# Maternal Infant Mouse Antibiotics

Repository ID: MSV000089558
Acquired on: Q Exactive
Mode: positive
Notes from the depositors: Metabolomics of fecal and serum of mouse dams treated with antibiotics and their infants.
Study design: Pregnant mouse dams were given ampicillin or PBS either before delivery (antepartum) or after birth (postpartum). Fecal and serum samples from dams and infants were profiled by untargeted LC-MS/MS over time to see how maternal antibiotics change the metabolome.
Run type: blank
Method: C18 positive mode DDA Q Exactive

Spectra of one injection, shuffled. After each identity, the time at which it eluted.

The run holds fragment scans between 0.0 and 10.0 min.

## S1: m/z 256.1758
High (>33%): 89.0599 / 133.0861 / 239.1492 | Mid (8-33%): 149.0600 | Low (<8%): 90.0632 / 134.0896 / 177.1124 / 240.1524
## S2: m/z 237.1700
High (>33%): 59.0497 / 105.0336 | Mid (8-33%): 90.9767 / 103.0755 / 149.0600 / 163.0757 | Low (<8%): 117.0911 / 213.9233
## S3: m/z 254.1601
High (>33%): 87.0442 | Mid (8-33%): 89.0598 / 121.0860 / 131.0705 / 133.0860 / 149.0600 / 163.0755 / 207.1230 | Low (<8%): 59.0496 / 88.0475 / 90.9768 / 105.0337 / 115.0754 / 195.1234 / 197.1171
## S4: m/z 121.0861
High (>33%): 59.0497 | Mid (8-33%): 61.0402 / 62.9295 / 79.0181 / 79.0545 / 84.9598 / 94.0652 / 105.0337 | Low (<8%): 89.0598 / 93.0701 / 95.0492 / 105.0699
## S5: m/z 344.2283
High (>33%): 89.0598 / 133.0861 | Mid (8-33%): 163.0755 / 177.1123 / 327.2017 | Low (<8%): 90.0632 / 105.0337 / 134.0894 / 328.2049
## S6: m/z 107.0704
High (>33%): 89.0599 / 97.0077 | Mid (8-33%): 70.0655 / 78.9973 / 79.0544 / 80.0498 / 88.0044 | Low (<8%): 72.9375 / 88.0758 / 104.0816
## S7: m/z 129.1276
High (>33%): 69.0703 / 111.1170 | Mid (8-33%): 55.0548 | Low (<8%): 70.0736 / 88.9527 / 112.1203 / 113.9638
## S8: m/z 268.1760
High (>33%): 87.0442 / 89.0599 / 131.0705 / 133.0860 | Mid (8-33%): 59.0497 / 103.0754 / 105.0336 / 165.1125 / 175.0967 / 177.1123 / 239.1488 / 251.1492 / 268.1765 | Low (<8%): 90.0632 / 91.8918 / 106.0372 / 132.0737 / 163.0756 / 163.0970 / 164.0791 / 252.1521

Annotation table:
S1 (256.1758): [M+NH4]+ of C10H22O6: pentaethylene glycol, OCCOCCOCCOCCOCCO. Class: Organooxygen compounds. Retention 56 s.
Structure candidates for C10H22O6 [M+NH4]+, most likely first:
- 90% pentaethylene glycol, OCCOCCOCCOCCOCCO
- 10% something else
Peak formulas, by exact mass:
- 239.1492 = C10H23O6+ (loss of NH3)
- 177.1124 = C8H17O4+ (loss of C2H9NO2)
- 133.0861 = C6H13O3+
- 89.0599 = C4H9O2+
S2 (237.1700): Ion C11H25O5+, likely [M+H]+ of C11H24O5; structure open. Class: Organooxygen compounds. (p = 0.98). Retention 140 s.
Structure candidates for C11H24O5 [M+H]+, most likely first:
- 9% COCCOCCCOCCOCCOC (in silico)
- 3% COCCOCCOCCCOCCCO (in silico)
- 3% OCCCOCCCOCCOCCCO (in silico)
- 85% something else
Peak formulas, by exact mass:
- 117.0911 = C6H13O2+
- 103.0755 = C5H11O2+
- 59.0497 = C3H7O+
S3 (254.1601): Ion C10H24NO6+, likely [M+NH4]+ of C10H20O6; structure open. Retention 120 s.
Peak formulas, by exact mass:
- 207.1230 = C9H19O5+ (loss of CH5NO)
- 195.1234 = C8H19O5+ (loss of C2H5NO)
- 133.0860 = C6H13O3+
- 131.0705 = C6H11O3+
- 121.0860 = C5H13O3+
- 115.0754 = C6H11O2+
- 105.0337 = C7H5O+
- 89.0598 = C4H9O2+
- 87.0442 = C4H7O2+
- 59.0496 = C3H7O+
S4 (121.0861): Ion C5H13O3+, likely [M+H]+ of C5H12O3; structure open. Class: Organooxygen compounds. Retention 29 s.
Structure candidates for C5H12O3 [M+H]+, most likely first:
- 38% 2-(2-Methoxyethoxy)ethanol, COCCOCCO
- 62% something else
Peak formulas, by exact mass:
- 89.0598 = C4H9O2+ (loss of CH4O)
- 59.0497 = C3H7O+ (loss of C2H6O2)
S5 (344.2283): [M+NH4]+ of C14H30O8: heptaethylene glycol, OCCOCCOCCOCCOCCOCCOCCO. Class: Organooxygen compounds. Retention 125 s.
Structure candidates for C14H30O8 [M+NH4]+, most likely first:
- 96% heptaethylene glycol, OCCOCCOCCOCCOCCOCCOCCO
- 4% something else
Peak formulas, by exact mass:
- 327.2017 = C14H31O8+ (loss of NH3)
- 177.1123 = C8H17O4+
- 163.0755 = C10H11O2+
- 133.0861 = C6H13O3+
- 105.0337 = C7H5O+
- 89.0598 = C4H9O2+
S6 (107.0704): Ion C4H11O3+, likely [M+H]+ of C4H10O3; structure open. Class: Organooxygen compounds. Retention 17 s.
Structure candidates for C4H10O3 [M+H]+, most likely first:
- 38% Diethylene glycol, OCCOCCO
- 62% something else
Peak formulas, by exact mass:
- 89.0599 = C4H9O2+ (loss of H2O)
S7 (129.1276): Ion C8H17O+, likely [M+H]+ of C8H16O; structure open. Retention 128 s.
Peak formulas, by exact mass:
- 111.1170 = C8H15+ (loss of H2O)
- 69.0703 = C5H9+ (loss of C3H8O)
- 55.0548 = C4H7+ (loss of C4H10O)
S8 (268.1760): Ion C11H26NO6+, likely [M+NH4]+ of C11H22O6; structure open. Retention 128 s.
Structure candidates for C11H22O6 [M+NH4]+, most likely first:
- 22% COCCOCCOCCOCCOCC=O
- 14% methyl 3-[2-[2-(2-methoxyethoxy)ethoxy]ethoxy]propanoate, COCCOCCOCCOCCC(=O)OC
- 64% something else
Peak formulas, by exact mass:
- 268.1765 = C11H26NO6+ precursor
- 251.1492 = C11H23O6+ (loss of NH3)
- 239.1488 = C10H23O6+ (loss of CH3N)
- 177.1123 = C8H17O4+ (loss of C3H9NO2)
- 175.0967 = C8H15O4+ (loss of C3H11NO2)
- 165.1125 = C7H17O4+
- 163.0970 = C7H15O4+
- 133.0860 = C6H13O3+
- 131.0705 = C6H11O3+
- 105.0336 = C7H5O+
- 103.0754 = C5H11O2+
- 89.0599 = C4H9O2+
- 87.0442 = C4H7O2+
- 59.0497 = C3H7O+
